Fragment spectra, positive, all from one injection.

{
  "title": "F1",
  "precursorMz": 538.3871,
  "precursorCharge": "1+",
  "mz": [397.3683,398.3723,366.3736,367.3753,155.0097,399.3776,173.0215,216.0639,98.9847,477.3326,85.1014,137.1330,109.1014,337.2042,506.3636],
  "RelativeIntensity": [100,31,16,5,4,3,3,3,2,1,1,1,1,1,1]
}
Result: lysophosphatidylethanolamine; LPE 22:0; C27H56NO7P; [M+H]+. Branching and the place of the chain on the backbone are not determined. Retention time: 8.9 min.
Fragment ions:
  366.3736 C24H48NO+
  397.3683 C25H49O3+

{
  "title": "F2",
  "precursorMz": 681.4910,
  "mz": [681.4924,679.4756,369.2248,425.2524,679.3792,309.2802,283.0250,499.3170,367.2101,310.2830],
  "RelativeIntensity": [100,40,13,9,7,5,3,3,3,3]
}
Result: Unassigned. Retention time: 9.0 min.

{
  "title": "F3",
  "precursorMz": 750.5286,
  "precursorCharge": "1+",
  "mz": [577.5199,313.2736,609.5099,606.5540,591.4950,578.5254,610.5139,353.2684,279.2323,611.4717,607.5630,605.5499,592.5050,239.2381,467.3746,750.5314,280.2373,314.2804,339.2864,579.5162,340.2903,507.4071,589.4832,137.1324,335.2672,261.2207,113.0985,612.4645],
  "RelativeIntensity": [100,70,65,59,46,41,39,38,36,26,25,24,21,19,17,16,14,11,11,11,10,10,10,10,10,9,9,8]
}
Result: Composition C39H77NO10P+; not identified further. (p = 0.91). Retention time: 9.0 min.
Fragment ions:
  137.1324 C10H17+
  261.2207 C18H29O+
  279.2323 C18H31O2+
  313.2736 C19H37O3+
  353.2684 C21H37O4+
  577.5199 C37H69O4+
  589.4832 C37H65O5+
  592.5050 C33H71NO5P+
  609.5099 C37H69O6+
  750.5314 precursor

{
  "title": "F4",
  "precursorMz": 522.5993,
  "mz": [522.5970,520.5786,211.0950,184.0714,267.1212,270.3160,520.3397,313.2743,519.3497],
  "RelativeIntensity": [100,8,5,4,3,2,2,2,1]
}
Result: Not annotated. Retention time: 9.1 min.

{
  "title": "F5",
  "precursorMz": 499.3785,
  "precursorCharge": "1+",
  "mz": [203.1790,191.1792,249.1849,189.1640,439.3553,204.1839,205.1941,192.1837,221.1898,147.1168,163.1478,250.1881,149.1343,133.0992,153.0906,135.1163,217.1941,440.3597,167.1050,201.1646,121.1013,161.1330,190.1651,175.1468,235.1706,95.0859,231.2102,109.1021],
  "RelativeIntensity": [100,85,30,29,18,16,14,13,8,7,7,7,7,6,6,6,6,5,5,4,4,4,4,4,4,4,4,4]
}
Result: Composition C32H51O4+; not identified further. (p = 1.00). Retention time: 9.2 min.
Fragment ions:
  121.1013 C9H13+
  135.1163 C10H15+
  147.1168 C11H15+
  153.0906 C9H13O2+
  161.1330 C12H17+
  163.1478 C12H19+
  189.1640 C14H21+
  191.1792 C14H23+
  201.1646 C15H21+
  203.1790 C15H23+
  205.1941 C15H25+
  217.1941 C16H25+
  221.1898 C15H25O+
  249.1849 C16H25O2+

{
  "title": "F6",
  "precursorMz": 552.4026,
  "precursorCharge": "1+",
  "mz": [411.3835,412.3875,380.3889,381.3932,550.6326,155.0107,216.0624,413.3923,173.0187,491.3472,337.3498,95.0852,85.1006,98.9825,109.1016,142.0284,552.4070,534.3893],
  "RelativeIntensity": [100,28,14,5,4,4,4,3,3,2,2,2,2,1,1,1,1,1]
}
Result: Fragments are those of a lysophosphatidylethanolamine. Mass fits LPE 23:0, C28H58NO7P, as [M+H]+. Retention time: 9.3 min.
Fragment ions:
  380.3889 C25H50NO+
  411.3835 C26H51O3+
  552.4070 precursor

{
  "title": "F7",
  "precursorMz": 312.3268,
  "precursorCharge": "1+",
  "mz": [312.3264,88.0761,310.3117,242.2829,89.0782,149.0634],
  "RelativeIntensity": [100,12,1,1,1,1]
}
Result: Likely formula C20H41NO ([M+H]+, ion C20H42NO+). (p = 0.98). Retention time: 9.4 min.
Fragment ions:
  88.0761 C4H10NO+
  312.3264 precursor
Chance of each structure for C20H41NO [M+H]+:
  15% N-hexadecylbutanamide, CCCCCCCCCCCCCCCCNC(=O)CCC
  6% N-hexadecyl-2-methylpropanamide, CCCCCCCCCCCCCCCCNC(=O)C(C)C
  4% 4-hexadecylmorpholine, CCCCCCCCCCCCCCCCN1CCOCC1
  75% not listed

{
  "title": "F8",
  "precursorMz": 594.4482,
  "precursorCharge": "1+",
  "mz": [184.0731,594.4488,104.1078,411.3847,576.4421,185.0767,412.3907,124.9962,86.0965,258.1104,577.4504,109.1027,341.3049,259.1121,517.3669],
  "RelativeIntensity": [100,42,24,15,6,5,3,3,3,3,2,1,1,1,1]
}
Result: LPC 23:0, C31H64NO7P, [M+H]+; lysophosphatidylcholine by its class-specific fragments. Retention time: 9.4 min.
Fragment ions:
  104.1078 C5H14NO+
  184.0731 C5H15NO4P+
  411.3847 C29H49N+•
  594.4488 precursor

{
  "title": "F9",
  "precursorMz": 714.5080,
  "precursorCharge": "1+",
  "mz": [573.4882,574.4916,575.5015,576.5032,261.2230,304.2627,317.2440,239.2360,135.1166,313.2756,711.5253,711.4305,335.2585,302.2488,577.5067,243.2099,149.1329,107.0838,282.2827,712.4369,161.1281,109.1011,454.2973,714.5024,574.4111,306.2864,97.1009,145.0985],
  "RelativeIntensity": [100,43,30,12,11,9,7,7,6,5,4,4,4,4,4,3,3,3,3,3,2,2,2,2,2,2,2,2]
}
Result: Lipid: PE 34:3 (C39H72NO8P, [M+H]+). Retention time: 9.5 min.
Fragment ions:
  135.1166 C10H15+
  239.2360 C16H31O+
  304.2627 C20H34NO+
  335.2585 C21H35O3+
  573.4882 C37H65O4+
  575.5015 C37H67O4+
  714.5024 precursor

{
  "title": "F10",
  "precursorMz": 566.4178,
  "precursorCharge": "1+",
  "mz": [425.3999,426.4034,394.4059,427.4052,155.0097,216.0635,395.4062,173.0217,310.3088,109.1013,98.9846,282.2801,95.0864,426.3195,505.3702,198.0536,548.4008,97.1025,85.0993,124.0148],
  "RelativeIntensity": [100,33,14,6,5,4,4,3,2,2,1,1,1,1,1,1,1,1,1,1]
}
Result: Fragments are those of a lysophosphatidylethanolamine. Mass fits LPE 24:0, C29H60NO7P, as [M+H]+. Retention time: 9.6 min.
Fragment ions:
  155.0097 C3H8O5P+
  216.0635 C5H15NO6P+
  425.3999 C27H53O3+

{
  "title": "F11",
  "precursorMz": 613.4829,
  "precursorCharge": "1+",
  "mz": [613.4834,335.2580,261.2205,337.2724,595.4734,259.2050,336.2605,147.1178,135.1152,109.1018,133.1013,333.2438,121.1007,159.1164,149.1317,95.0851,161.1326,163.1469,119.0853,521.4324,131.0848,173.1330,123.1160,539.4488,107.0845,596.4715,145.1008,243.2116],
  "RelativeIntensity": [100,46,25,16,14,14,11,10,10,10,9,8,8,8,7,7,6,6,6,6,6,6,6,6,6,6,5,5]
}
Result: Likely formula C39H64O5 ([M+H]+, ion C39H65O5+). Likely class: Glycerolipids. (p = 0.95). Retention time: 9.6 min.
Fragment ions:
  95.0851 C7H11+
  109.1018 C8H13+
  119.0853 C9H11+
  121.1007 C9H13+
  123.1160 C9H15+
  131.0848 C10H11+
  133.1013 C10H13+
  145.1008 C11H13+
  149.1317 C11H17+
  159.1164 C12H15+
  161.1326 C12H17+
  173.1330 C13H17+
  243.2116 C18H27+
  259.2050 C18H27O+
  261.2205 C18H29O+
  335.2580 C21H35O3+
  595.4734 C39H63O4+
  613.4834 precursor

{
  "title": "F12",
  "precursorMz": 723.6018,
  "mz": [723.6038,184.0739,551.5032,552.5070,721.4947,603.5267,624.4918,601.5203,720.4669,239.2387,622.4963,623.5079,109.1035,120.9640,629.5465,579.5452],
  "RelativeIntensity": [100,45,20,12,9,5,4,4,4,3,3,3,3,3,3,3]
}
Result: No annotation. Retention time: 9.6 min.

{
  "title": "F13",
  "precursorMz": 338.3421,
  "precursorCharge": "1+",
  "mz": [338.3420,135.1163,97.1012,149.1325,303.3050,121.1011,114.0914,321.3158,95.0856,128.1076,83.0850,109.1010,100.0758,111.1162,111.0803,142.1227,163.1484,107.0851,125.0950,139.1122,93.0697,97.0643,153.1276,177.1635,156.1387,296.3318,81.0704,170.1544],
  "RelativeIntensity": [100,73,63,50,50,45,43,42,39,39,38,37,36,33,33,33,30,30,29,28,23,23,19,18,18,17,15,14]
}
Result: Composition C22H44NO+; not identified further. (p = 1.00). Retention time: 9.7 min.
Fragment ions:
  81.0704 C6H9+
  83.0850 C6H11+
  93.0697 C7H9+
  95.0856 C7H11+
  97.0643 C6H9O+
  97.1012 C7H13+
  100.0758 C5H10NO+
  107.0851 C8H11+
  109.1010 C8H13+
  111.0803 C7H11O+
  111.1162 C8H15+
  114.0914 C6H12NO+
  121.1011 C9H13+
  128.1076 C7H14NO+
  135.1163 C10H15+
  139.1122 C9H15O+
  142.1227 C8H16NO+
  149.1325 C11H17+
  153.1276 C10H17O+
  156.1387 C9H18NO+
  163.1484 C12H19+
  170.1544 C10H20NO+
  177.1635 C13H21+
  296.3318 C20H42N+
  303.3050 C22H39+
  321.3158 C22H41O+
  338.3420 precursor

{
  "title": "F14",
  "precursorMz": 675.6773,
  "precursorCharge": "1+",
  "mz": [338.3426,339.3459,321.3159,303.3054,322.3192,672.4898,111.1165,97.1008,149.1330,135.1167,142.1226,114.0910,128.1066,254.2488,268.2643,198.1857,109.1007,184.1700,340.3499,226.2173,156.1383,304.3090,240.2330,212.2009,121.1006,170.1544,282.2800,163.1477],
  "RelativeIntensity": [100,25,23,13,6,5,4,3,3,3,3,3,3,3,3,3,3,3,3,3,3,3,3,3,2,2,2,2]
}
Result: Composition C44H87N2O2+; not identified further. (p = 0.99). Retention time: 9.8 min.
Fragment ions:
  111.1165 C8H15+
  303.3054 C22H39+
  321.3159 C22H41O+
  338.3426 C22H44NO+

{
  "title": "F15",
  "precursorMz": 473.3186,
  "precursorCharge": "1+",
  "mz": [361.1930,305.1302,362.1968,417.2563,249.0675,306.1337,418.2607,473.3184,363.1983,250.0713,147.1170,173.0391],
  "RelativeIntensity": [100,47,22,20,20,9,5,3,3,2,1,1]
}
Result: Likely formula C29H45O3P ([M+H]+, ion C29H46O3P+). (p = 0.94). Retention time: 9.8 min.
Fragment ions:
  249.0675 C13H14O3P+
  305.1302 C17H22O3P+
  361.1930 C21H30O3P+
  417.2563 C25H38O3P+
  473.3184 precursor
Chance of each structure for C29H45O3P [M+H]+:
  25% CC(C)(C)c1ccc(OP(C)(=O)Oc2ccc(C(C)(C)C)cc2C(C)(C)C)c(C(C)(C)C)c1
  14% bis(2,4-ditert-butylphenyl) methyl phosphite, COP(Oc1ccc(C(C)(C)C)cc1C(C)(C)C)Oc1ccc(C(C)(C)C)cc1C(C)(C)C
  11% Cc1cc(C(C)(C)C)c(OP(O)Oc2ccc(C(C)(C)C)cc2C(C)(C)C)c(C(C)(C)C)c1
  50% not listed

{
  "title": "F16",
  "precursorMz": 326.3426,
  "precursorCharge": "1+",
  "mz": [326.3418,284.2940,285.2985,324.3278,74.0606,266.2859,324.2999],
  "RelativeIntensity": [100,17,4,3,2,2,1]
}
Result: Likely formula C21H43NO ([M+H]+, ion C21H44NO+). Likely class: Fatty Acyls. (p = 0.95). Retention time: 9.8 min.
Fragment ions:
  74.0606 C3H8NO+
  284.2940 C18H38NO+
  326.3418 precursor
Chance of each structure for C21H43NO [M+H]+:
  33% N-propan-2-yloctadecanamide, CCCCCCCCCCCCCCCCCC(=O)NC(C)C
  3% 16-methyl-N-propan-2-ylheptadecanamide, CC(C)CCCCCCCCCCCCCCC(=O)NC(C)C
  64% not listed

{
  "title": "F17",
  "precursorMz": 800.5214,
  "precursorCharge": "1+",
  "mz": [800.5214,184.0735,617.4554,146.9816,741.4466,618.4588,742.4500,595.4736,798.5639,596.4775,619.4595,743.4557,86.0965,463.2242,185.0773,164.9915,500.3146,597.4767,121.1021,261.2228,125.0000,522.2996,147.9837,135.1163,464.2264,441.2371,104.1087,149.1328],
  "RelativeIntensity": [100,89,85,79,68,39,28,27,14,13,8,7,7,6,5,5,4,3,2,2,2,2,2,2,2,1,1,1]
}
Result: Composition C44H76NNaO8P+; not identified further. (p = 0.98). Retention time: 9.9 min.
Fragment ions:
  86.0965 C5H12N+
  146.9816 C2H5NaO4P+
  164.9915 C2H7NaO5P+
  463.2242 C25H36O6P+
  500.3146 C26H47NO6P+
  595.4736 C39H63O4+
  741.4466 C41H67NaO8P+
  800.5214 precursor

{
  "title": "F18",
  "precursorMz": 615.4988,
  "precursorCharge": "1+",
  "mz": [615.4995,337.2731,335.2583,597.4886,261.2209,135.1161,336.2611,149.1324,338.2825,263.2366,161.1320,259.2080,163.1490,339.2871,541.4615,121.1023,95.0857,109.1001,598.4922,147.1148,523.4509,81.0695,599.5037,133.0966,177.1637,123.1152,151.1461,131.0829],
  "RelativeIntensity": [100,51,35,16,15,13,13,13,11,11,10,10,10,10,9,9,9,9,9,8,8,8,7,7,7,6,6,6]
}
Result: Best ion formula, uncertain: C39H67O5+. Retention time: 10.0 min.
Fragment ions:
  81.0695 C6H9+
  95.0857 C7H11+
  135.1161 C10H15+
  149.1324 C11H17+
  161.1320 C12H17+
  163.1490 C12H19+
  177.1637 C13H21+
  261.2209 C18H29O+
  263.2366 C18H31O+
  335.2583 C21H35O3+
  337.2731 C21H37O3+
  523.4509 C36H59O2+
  541.4615 C36H61O3+
  597.4886 C39H65O4+
  615.4995 precursor

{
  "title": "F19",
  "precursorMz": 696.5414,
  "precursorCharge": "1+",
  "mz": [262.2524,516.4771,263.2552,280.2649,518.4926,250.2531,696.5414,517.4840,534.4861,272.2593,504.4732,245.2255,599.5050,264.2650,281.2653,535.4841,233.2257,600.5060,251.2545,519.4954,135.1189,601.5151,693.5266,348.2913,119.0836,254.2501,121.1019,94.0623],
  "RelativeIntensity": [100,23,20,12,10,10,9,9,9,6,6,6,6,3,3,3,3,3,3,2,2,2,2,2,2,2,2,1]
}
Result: Likely formula C40H73NO8 ([M+H]+, ion C40H74NO8+). Likely class: Sphingolipids. (p = 0.98). Retention time: 10.0 min.
Fragment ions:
  245.2255 C18H29+
  250.2531 C17H32N+
  262.2524 C18H32N+
  272.2593 C16H34NO2+
  516.4771 C34H62NO2+
  517.4840 C31H65O5+
  518.4926 C34H64NO2+
  599.5050 C39H67O4+
  696.5414 precursor

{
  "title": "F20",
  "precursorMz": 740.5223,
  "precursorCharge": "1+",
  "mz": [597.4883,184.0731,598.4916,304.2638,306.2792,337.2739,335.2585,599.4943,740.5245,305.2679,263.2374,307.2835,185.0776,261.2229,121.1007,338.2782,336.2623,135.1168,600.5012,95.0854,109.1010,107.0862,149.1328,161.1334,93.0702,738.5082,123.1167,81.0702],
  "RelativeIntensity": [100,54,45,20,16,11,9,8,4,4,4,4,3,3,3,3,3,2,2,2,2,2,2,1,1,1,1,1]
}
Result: Composition C41H75NO8P+; not identified further. (p = 0.92). Retention time: 10.1 min.
Fragment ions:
  184.0731 C5H15NO4P+
  304.2638 C20H34NO+
  306.2792 C20H36NO+
  335.2585 C21H35O3+
  337.2739 C21H37O3+
  597.4883 C39H65O4+
  740.5245 precursor

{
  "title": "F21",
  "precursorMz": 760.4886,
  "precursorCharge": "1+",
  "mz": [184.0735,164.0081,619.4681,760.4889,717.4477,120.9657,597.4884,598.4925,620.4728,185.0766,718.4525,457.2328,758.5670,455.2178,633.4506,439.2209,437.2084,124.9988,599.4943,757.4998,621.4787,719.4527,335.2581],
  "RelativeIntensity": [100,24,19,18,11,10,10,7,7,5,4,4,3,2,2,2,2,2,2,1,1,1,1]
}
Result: Composition C41H72NNaO8P+; not identified further. (p = 0.98). Retention time: 10.2 min.
Fragment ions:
  164.0081 C2H8NNaO4P+
  597.4884 C39H65O4+
  717.4477 C39H67NaO8P+
  760.4889 precursor

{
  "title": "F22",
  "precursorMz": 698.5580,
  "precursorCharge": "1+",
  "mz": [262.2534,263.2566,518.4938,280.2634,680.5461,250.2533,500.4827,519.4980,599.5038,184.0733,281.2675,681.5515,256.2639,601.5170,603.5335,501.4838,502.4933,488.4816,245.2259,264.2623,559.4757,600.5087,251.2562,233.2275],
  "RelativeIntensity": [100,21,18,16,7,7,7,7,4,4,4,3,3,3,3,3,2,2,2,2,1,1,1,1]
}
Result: Likely formula C40H75NO8 ([M+H]+, ion C40H76NO8+). (p = 0.99). Retention time: 10.2 min.
Fragment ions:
  250.2533 C17H32N+
  262.2534 C18H32N+
  280.2634 C18H34NO+
  500.4827 C34H62NO+
  518.4938 C34H64NO2+
  599.5038 C39H67O4+
  680.5461 C40H74NO7+

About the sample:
Source given for the study: food metagenome
MS platform: maXis
Preparation in this study: Standard ethanol extraction; C18 reversed-phase UHPLC; Bruker maXis Impact QTOF, positive polarity LC-MS/MS.
Material: adzuki bean
Method: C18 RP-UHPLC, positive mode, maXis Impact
Extract: ethanol
Data set: GFOP - Food - Plate11 grain nut
Repository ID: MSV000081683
